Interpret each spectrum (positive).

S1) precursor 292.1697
91.0543 : 343 C7H7+;
105.0693 : 554 C8H9+ loss of C12H13NO;
115.0535 : 143 C9H7+ loss of C11H15NO;
117.0699 : 482 C9H9+ loss of C11H13NO;
155.0853 : 242 C12H11+ loss of C8H11NO;
172.1102 : 121;
178.0780 : 423;
179.0855 : 354 C14H11+ loss of C6H11NO;
190.0797 : 194;
191.0859 : 1000 C15H11+ loss of C5H11NO;
192.0919 : 196;
203.0849 : 447 C16H11+ loss of C4H11NO;
204.0930 : 348;
205.1018 : 558 C16H13+ loss of C4H9NO;
217.0989 : 177;
218.1092 : 750;
219.1145 : 282;
233.1313 : 516 C18H17+ loss of C2H5NO
Best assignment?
Composition C20H22NO+; not identified further. Elutes at 359 s.

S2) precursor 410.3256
95.0873 : 275 C7H11+;
107.0844 : 150 C8H11+;
109.0987 : 162;
149.1336 : 256 C11H17+;
161.1345 : 212 C12H17+;
175.1476 : 221 C13H19+;
189.1226 : 140;
195.1417 : 228;
215.1806 : 260 C16H23+ loss of C8H21NO4;
225.1659 : 164 C17H21+ loss of C7H23NO4;
229.1957 : 167;
235.1688 : 142 C15H23O2+ loss of C9H21NO2;
249.1794 : 165;
337.2499 : 193;
339.2750 : 146;
355.2613 : 265;
357.2781 : 1000 C24H37O2+ loss of 2 H2O + NH3;
358.2808 : 368
Which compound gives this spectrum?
Composition C24H44NO4+; not identified further. Elutes at 362 s.
Candidates for C24H40O4 [M+NH4]+, with the chance of each: Isodeoxycholic acid, CC(CCC(=O)O)C1CCC2C3C(O)CC4CCCCC4(C)C3CC(O)C12C: 0.05 | Hyodeoxycholic acid, CC(CCC(=O)O)C1CCC2C3CC(O)C4CC(O)CCC4(C)C3CCC12C: 0.04 | Deoxycholic acid, CC(CCC(=O)O)C1CCC2C3CCC4CC(O)CCC4(C)C3CC(O)C12C: 0.03 | other: 0.88

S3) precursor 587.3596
104.0538 : 314 C4H10NS+;
129.1028 : 393 C6H13N2O+;
147.1146 : 282 C6H15N2O2+;
169.1349 : 400 C9H17N2O+;
170.1364 : 318;
197.1260 : 762 C5H17N4O4+;
201.1053 : 404 C9H17N2OS+;
202.1146 : 236;
229.1022 : 370;
260.1986 : 573 C12H26N3O3+;
261.2000 : 308 C13H29N2OS+;
310.2088 : 477;
328.1719 : 918 C15H26N3O3S+;
329.1722 : 429;
456.3186 : 358;
457.3261 : 274;
570.3484 : 236;
587.3583 : 1000 C27H51N6O6S+ precursor
What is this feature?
C27H51N6O6S+; most likely C27H50N6O6S as [M+H]+. No structure assigned. Likely class: Polypeptides. Elutes at 164 s.
Candidates for C27H50N6O6S [M+H]+, with the chance of each: CSCCC(N)C(=O)N1CCCC1C(=O)NC(C(=O)NC(CC(C)C)C(=O)NC(CCCCN)C(=O)O)C(C)C (in silico): 0.12 | CCC(C)C(NC(=O)C(NC(=O)C1CCCN1C(=O)C(N)CCSC)C(C)C)C(=O)NC(CCCCN)C(=O)O (in silico): 0.06 | CSCCC(NC(=O)C1CCCN1C(=O)C(N)C(C)C)C(=O)NC(CC(C)C)C(=O)NC(CCCCN)C(=O)O: 0.05 | other: 0.77

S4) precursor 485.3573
82.0675 : 51;
102.0914 : 1000 C5H12NO+;
103.0939 : 52;
123.1160 : 120 C9H15+;
128.1063 : 108 C7H14NO+;
184.1713 : 183 C11H22NO+;
194.8820 : 41;
296.0015 : 45;
299.9442 : 47;
302.1947 : 292 C15H28NO5+ loss of C11H21NO;
302.2449 : 45;
345.4155 : 42;
366.9208 : 40;
373.0539 : 47;
378.8430 : 41;
424.3017 : 47;
463.5395 : 44;
485.3571 : 926 C26H49N2O6+ precursor
Annotation?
C26H49N2O6+; most likely C26H48N2O6 as [M+H]+. No structure assigned. Elutes at 100 s.
Candidates for C26H48N2O6 [M+H]+, with the chance of each: CC1(C)CC(OC(=O)CCC(=O)OC2CC(C)(C)N(CCO)C(C)(C)C2)CC(C)(C)N1CCO: 0.53 | CCON1C(C)(C)CC(OC(=O)CCC(=O)OC2CC(C)(C)N(OCC)C(C)(C)C2)CC1(C)C: 0.04 | other: 0.43

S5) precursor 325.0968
92.0490 : 494 C6H6N+;
92.0669 : 145;
108.0454 : 793 C6H6NO+;
110.0602 : 115 C6H8NO+;
140.0453 : 208 C5H6N3O2+ loss of C8H11NO2S;
141.0522 : 262;
142.0620 : 1000 C5H8N3O2+ loss of C8H9NO2S;
143.0699 : 147 C7H11O3+ loss of C6H6N4OS;
145.1006 : 122 C11H13+ loss of C2H4N4O4S;
156.0110 : 742 C6H6NO2S+ loss of C7H11N3O2;
170.0921 : 386 C7H12N3O2+ loss of C6H5NO2S;
173.0571 : 355 C6H9N2O4+ loss of C7H8N2S;
196.9886 : 115;
204.0104 : 118;
216.0665 : 217 C12H10NO3+ loss of CH7N3OS;
231.0898 : 158;
235.1660 : 122;
297.0647 : 145 C11H13N4O4S+ loss of C2H4
What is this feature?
C13H17N4O4S+; most likely C13H16N4O4S as [M+H]+. No structure assigned. Likely class: Benzene and substituted derivatives. Elutes at 261 s.
Candidates for C13H16N4O4S [M+H]+, with the chance of each: CCOc1ncnc(NS(=O)(=O)c2ccc(N)cc2)c1OC: 0.15 | CCOc1cc(NS(=O)(=O)c2ccc(N)cc2)nc(OC)n1 (in silico): 0.14 | other: 0.71

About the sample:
Organism: Homo sapiens
MS platform: maXis
This injection: method: RPLC positive mode, maXis impact HD; material: breast milk
Project: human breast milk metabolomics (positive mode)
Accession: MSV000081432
